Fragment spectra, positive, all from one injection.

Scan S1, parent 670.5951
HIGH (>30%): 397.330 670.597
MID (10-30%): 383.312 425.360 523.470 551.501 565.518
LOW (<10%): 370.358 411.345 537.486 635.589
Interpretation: triacylglycerol; TG 37:0; C40H76O6; [M+NH4]+. Only the total of carbons and double bonds is known. Observed at 542 s.
Fragment ions: m/z 397.330 C24H45O4+ | m/z 411.345 C25H47O4+ | m/z 425.360 C26H49O4+ | m/z 523.470 C33H63O4+ | m/z 537.486 C34H65O4+ | m/z 551.501 C35H67O4+ | m/z 565.518 C36H69O4+ | m/z 670.597 C40H80NO6+ (precursor)

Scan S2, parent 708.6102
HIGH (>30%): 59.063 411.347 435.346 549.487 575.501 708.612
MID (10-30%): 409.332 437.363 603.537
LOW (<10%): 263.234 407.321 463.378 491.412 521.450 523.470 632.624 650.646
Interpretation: Lipid: TG 40:2 (C43H78O6, [M+NH4]+). Observed at 544 s.
Fragment ions: m/z 409.332 C25H45O4+ | m/z 411.347 C25H47O4+ | m/z 435.346 C27H47O4+ | m/z 437.363 C27H49O4+ | m/z 463.378 C29H51O4+ | m/z 491.412 C31H55O4+ | m/z 523.470 C33H63O4+ | m/z 549.487 C35H65O4+ | m/z 575.501 C37H67O4+ | m/z 708.612 C43H82NO6+ (precursor)

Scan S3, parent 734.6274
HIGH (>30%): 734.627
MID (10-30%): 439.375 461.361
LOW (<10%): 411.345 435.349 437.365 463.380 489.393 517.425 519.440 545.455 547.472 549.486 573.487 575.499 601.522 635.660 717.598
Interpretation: Composition C45H84NO6+; not identified further. Class: Glycerolipids. (p = 1.00). Observed at 544 s.
Fragment ions: m/z 411.345 C25H47O4+ | m/z 435.349 C27H47O4+ | m/z 439.375 C27H51O4+ | m/z 461.361 C29H49O4+ | m/z 463.380 C29H51O4+ | m/z 489.393 C31H53O4+ | m/z 517.425 C33H57O4+ | m/z 519.440 C33H59O4+ | m/z 545.455 C35H61O4+ | m/z 547.472 C35H63O4+ | m/z 549.486 C35H65O4+ | m/z 573.487 C37H65O4+ | m/z 717.598 C45H81O6+ (NH3 lost) | m/z 734.627 C45H84NO6+ (precursor)

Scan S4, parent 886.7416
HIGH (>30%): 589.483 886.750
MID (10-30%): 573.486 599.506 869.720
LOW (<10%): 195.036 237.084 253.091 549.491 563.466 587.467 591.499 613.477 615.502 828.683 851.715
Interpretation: Ion formula probably C55H100NO7+. Observed at 545 s.
Fragment ions: m/z 563.466 C35H63O5+ | m/z 573.486 C37H65O4+ | m/z 587.467 C37H63O5+ | m/z 589.483 C37H65O5+ | m/z 591.499 C37H67O5+ | m/z 599.506 C39H67O4+ | m/z 851.715 C55H95O6+ (H2O + NH3 lost) | m/z 869.720 C55H97O7+ (NH3 lost) | m/z 886.750 C55H100NO7+ (precursor)

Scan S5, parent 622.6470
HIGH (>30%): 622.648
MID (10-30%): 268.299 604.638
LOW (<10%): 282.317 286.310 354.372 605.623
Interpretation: Likely formula C41H83NO2 ([M+H]+, ion C41H84NO2+). (p = 0.99). Observed at 552 s.
Fragment ions: m/z 268.299 C18H38N+ | m/z 282.317 C19H40N+ | m/z 286.310 C18H40NO+ | m/z 354.372 C23H48NO+ | m/z 604.638 C41H82NO+ (H2O lost) | m/z 605.623 C41H81O2+ (NH3 lost) | m/z 622.648 C41H84NO2+ (precursor)
Ranked candidates for C41H83NO2 [M+H]+: CCCCCCCCCCCCCCCCCCCCCCC(=O)NC(C)C(O)CCCCCCCCCCCCCCC (in silico), p=19% | none of these, p=81%

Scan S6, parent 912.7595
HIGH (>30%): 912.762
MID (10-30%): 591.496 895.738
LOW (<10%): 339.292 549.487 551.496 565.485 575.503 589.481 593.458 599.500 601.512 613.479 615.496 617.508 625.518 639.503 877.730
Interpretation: Composition C57H102NO7+; not identified further. (p = 1.00). Observed at 556 s.
Fragment ions: m/z 549.487 C35H65O4+ | m/z 575.503 C37H67O4+ | m/z 589.481 C37H65O5+ | m/z 591.496 C37H67O5+ | m/z 599.500 C39H67O4+ | m/z 613.479 C39H65O5+ | m/z 615.496 C39H67O5+ | m/z 625.518 C41H69O4+ | m/z 639.503 C37H69NO7+• | m/z 877.730 C57H97O6+ (H2O + NH3 lost) | m/z 895.738 C57H99O7+ (NH3 lost) | m/z 912.762 C57H102NO7+ (precursor)

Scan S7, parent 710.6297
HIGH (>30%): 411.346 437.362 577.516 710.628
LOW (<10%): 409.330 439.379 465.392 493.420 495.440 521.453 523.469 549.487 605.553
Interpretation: [M+NH4]+ of TG 40:1, C43H80O6 (rule-based lipid annotation). Sum composition; the individual chains are not resolved. Observed at 557 s.
Fragment ions: m/z 409.330 C25H45O4+ | m/z 411.346 C25H47O4+ | m/z 437.362 C27H49O4+ | m/z 439.379 C27H51O4+ | m/z 465.392 C29H53O4+ | m/z 495.440 C31H59O4+ | m/z 521.453 C33H61O4+ | m/z 523.469 C33H63O4+ | m/z 549.487 C35H65O4+ | m/z 577.516 C37H69O4+ | m/z 710.628 C43H84NO6+ (precursor)

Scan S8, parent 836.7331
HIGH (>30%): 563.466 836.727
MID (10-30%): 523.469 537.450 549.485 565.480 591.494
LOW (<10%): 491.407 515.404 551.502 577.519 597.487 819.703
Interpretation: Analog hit: TG 47:1 | [M+NH4]+ | delta +27.9949 | +CO. Likely C51H94O7, observed as [M+NH4]+. The scaffold is a hypothesis. Observed at 558 s.
Fragment ions: m/z 523.469 C33H63O4+ | m/z 537.450 C33H61O5+ | m/z 549.485 C35H65O4+ | m/z 551.502 C35H67O4+ | m/z 563.466 C35H63O5+ | m/z 565.480 C35H65O5+ | m/z 577.519 C37H69O4+ | m/z 836.727 C51H98NO7+ (precursor)

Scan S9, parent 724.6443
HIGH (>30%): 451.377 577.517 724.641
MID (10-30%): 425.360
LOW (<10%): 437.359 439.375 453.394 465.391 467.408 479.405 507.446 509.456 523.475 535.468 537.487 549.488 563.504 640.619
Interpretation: Level 3: TG 41:1 | C44H82O6 | [M+NH4]+. Observed at 564 s.
Fragment ions: m/z 425.360 C26H49O4+ | m/z 439.375 C27H51O4+ | m/z 451.377 C28H51O4+ | m/z 453.394 C28H53O4+ | m/z 465.391 C29H53O4+ | m/z 467.408 C29H55O4+ | m/z 509.456 C32H61O4+ | m/z 523.475 C33H63O4+ | m/z 537.487 C34H65O4+ | m/z 549.488 C35H65O4+ | m/z 563.504 C36H67O4+ | m/z 577.517 C37H69O4+ | m/z 724.641 C44H86NO6+ (precursor)

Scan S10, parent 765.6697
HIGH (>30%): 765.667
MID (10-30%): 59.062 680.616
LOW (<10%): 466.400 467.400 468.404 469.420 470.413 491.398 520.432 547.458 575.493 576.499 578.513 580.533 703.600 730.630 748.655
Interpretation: Composition C46H89N2O6+; not identified further. Another ion of the same compound would help confirm this. (p = 0.92). Observed at 565 s.
Fragment ions: m/z 468.404 C28H54NO4+ | m/z 491.398 C30H53NO4+• | m/z 547.458 C34H61NO4+• | m/z 576.499 C36H66NO4+ | m/z 578.513 C36H68NO4+ | m/z 680.616 C42H82NO5+ (C4H7NO lost) | m/z 703.600 C43H79N2O5+ (C3H10O lost) | m/z 730.630 C46H84NO5+ (H2O + NH3 lost) | m/z 765.667 C46H89N2O6+ (precursor)

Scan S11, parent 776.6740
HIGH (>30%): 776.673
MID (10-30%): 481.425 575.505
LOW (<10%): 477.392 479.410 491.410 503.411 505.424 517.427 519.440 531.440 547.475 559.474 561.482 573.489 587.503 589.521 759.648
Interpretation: triacylglycerol; TG 45:3; C48H86O6; [M+NH4]+. Only the total of carbons and double bonds is known. Observed at 573 s.
Fragment ions: m/z 477.392 C30H53O4+ | m/z 479.410 C30H55O4+ | m/z 481.425 C30H57O4+ | m/z 491.410 C31H55O4+ | m/z 503.411 C32H55O4+ | m/z 505.424 C32H57O4+ | m/z 517.427 C33H57O4+ | m/z 519.440 C33H59O4+ | m/z 531.440 C34H59O4+ | m/z 559.474 C36H63O4+ | m/z 573.489 C37H65O4+ | m/z 575.505 C37H67O4+ | m/z 587.503 C38H67O4+ | m/z 589.521 C38H69O4+ | m/z 759.648 C48H87O6+ (NH3 lost) | m/z 776.673 C48H90NO6+ (precursor)

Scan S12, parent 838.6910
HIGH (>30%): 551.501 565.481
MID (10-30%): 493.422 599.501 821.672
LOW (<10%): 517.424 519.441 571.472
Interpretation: Likely formula C53H88O6 ([M+NH4]+, ion C53H92NO6+). (p = 0.95). Observed at 573 s.
Fragment ions: m/z 493.422 C31H57O4+ | m/z 517.424 C33H57O4+ | m/z 519.441 C33H59O4+ | m/z 551.501 C35H67O4+ | m/z 565.481 C35H65O5+ | m/z 571.472 C37H63O4+ | m/z 599.501 C39H67O4+

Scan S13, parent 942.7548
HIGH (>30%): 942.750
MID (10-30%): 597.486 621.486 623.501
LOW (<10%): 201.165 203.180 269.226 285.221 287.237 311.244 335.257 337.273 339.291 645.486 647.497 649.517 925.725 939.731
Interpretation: triacylglycerol; TG 58:11; C61H96O6; [M+NH4]+. Observed at 589 s.
Fragment ions: m/z 201.165 C15H21+ | m/z 203.180 C15H23+ | m/z 269.226 C20H29+ | m/z 285.221 C20H29O+ | m/z 287.237 C20H31O+ | m/z 335.257 C21H35O3+ | m/z 337.273 C21H37O3+ | m/z 339.291 C21H39O3+ | m/z 597.486 C39H65O4+ | m/z 621.486 C41H65O4+ | m/z 623.501 C41H67O4+ | m/z 645.486 C43H65O4+ | m/z 649.517 C43H69O4+ | m/z 925.725 C61H97O6+ (NH3 lost) | m/z 942.750 C61H100NO6+ (precursor)

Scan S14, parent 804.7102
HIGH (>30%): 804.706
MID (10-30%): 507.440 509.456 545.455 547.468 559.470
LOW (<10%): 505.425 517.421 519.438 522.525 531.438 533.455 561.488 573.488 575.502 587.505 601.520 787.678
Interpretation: Level 3: TG 47:3 | C50H90O6 | [M+NH4]+. Sum composition; the individual chains are not resolved. Observed at 590 s.
Fragment ions: m/z 505.425 C32H57O4+ | m/z 507.440 C32H59O4+ | m/z 509.456 C32H61O4+ | m/z 519.438 C33H59O4+ | m/z 522.525 C34H68NO2+ | m/z 531.438 C34H59O4+ | m/z 533.455 C34H61O4+ | m/z 545.455 C35H61O4+ | m/z 559.470 C36H63O4+ | m/z 561.488 C36H65O4+ | m/z 573.488 C37H65O4+ | m/z 575.502 C37H67O4+ | m/z 587.505 C38H67O4+ | m/z 601.520 C39H69O4+ | m/z 787.678 C50H91O6+ (NH3 lost) | m/z 804.706 C50H94NO6+ (precursor)

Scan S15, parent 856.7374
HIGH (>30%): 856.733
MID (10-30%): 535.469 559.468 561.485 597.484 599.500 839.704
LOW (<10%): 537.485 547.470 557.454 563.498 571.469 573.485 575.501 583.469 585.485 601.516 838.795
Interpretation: Composition C54H98NO6+; not identified further. (p = 1.00). Observed at 600 s.
Fragment ions: m/z 535.469 C34H63O4+ | m/z 537.485 C34H65O4+ | m/z 547.470 C35H63O4+ | m/z 557.454 C36H61O4+ | m/z 559.468 C36H63O4+ | m/z 561.485 C36H65O4+ | m/z 571.469 C37H63O4+ | m/z 573.485 C37H65O4+ | m/z 575.501 C37H67O4+ | m/z 583.469 C38H63O4+ | m/z 585.485 C38H65O4+ | m/z 597.484 C39H65O4+ | m/z 599.500 C39H67O4+ | m/z 601.516 C39H69O4+ | m/z 856.733 C54H98NO6+ (precursor)

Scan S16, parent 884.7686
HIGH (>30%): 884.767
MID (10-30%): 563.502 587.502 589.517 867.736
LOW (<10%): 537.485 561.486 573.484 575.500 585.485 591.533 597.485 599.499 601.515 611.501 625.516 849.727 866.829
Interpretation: Composition C56H102NO6+; not identified further. (p = 0.99). Observed at 613 s.
Fragment ions: m/z 537.485 C34H65O4+ | m/z 561.486 C36H65O4+ | m/z 563.502 C36H67O4+ | m/z 573.484 C37H65O4+ | m/z 575.500 C37H67O4+ | m/z 585.485 C38H65O4+ | m/z 587.502 C38H67O4+ | m/z 589.517 C38H69O4+ | m/z 591.533 C38H71O4+ | m/z 597.485 C39H65O4+ | m/z 599.499 C39H67O4+ | m/z 601.515 C39H69O4+ | m/z 611.501 C40H67O4+ | m/z 625.516 C41H69O4+ | m/z 884.767 C56H102NO6+ (precursor)

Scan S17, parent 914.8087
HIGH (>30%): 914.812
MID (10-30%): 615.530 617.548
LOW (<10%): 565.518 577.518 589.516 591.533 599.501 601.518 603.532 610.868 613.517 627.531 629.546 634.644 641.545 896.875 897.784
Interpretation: Ion formula probably C58H108NO6+. Observed at 637 s.
Fragment ions: m/z 565.518 C36H69O4+ | m/z 577.518 C37H69O4+ | m/z 589.516 C38H69O4+ | m/z 591.533 C38H71O4+ | m/z 599.501 C39H67O4+ | m/z 601.518 C39H69O4+ | m/z 603.532 C39H71O4+ | m/z 613.517 C40H69O4+ | m/z 615.530 C40H71O4+ | m/z 617.548 C40H73O4+ | m/z 627.531 C41H71O4+ | m/z 629.546 C41H73O4+ | m/z 634.644 C46H82+• | m/z 914.812 C58H108NO6+ (precursor)

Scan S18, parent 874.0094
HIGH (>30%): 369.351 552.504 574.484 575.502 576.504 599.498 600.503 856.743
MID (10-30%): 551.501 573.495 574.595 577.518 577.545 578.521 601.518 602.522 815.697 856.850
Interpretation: No confident match or formula. Observed at 641 s.

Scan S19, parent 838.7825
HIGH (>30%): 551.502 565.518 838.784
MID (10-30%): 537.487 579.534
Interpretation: Lipid: TG 49:0 (C52H100O6, [M+NH4]+). Only the total of carbons and double bonds is known. Observed at 644 s.
Fragment ions: m/z 537.487 C34H65O4+ | m/z 551.502 C35H67O4+ | m/z 565.518 C36H69O4+ | m/z 579.534 C37H71O4+ | m/z 838.784 C52H104NO6+ (precursor)

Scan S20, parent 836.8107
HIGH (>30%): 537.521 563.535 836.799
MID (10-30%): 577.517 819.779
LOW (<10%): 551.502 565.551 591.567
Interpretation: [M+NH4]+ of TG O-50:1, C53H102O5; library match, given at the level the spectrum supports. Sum composition; the individual chains are not resolved. Observed at 663 s.
Fragment ions: m/z 537.521 C35H69O3+ | m/z 551.502 C35H67O4+ | m/z 819.779 C53H103O5+ (NH3 lost) | m/z 836.799 C53H106NO5+ (precursor)

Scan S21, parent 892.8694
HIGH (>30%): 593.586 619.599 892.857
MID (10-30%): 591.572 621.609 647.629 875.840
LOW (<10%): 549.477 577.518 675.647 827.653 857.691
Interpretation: Ion formula probably C57H114NO5+. Observed at 691 s.
Fragment ions: m/z 591.572 C39H75O3+ | m/z 593.586 C39H77O3+ | m/z 619.599 C41H79O3+ | m/z 647.629 C43H83O3+ | m/z 875.840 C57H111O5+ (NH3 lost)

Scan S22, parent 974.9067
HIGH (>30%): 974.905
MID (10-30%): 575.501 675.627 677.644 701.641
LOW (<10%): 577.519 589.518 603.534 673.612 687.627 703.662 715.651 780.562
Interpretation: Level 3: TG 59:2 | C62H116O6 | [M+NH4]+. Only the total of carbons and double bonds is known. Observed at 691 s.
Fragment ions: m/z 575.501 C37H67O4+ | m/z 577.519 C37H69O4+ | m/z 589.518 C38H69O4+ | m/z 603.534 C39H71O4+ | m/z 673.612 C44H81O4+ | m/z 675.627 C44H83O4+ | m/z 677.644 C44H85O4+ | m/z 687.627 C45H83O4+ | m/z 701.641 C46H85O4+ | m/z 703.662 C46H87O4+ | m/z 974.905 C62H120NO6+ (precursor)

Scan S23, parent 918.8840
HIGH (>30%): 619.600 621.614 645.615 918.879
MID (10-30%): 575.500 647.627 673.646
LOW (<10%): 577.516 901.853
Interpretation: Ion formula probably C59H116NO5+. Observed at 694 s.
Fragment ions: m/z 577.516 C37H69O4+ | m/z 619.600 C41H79O3+ | m/z 621.614 C41H81O3+ | m/z 645.615 C43H81O3+ | m/z 673.646 C45H85O3+ | m/z 901.853 C59H113O5+ (NH3 lost) | m/z 918.879 C59H116NO5+ (precursor)

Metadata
Species: Homo sapiens
Sample: clinical group: bipolar disorder (type I); material: fasted plasma; method: positive mode QTOF
Title: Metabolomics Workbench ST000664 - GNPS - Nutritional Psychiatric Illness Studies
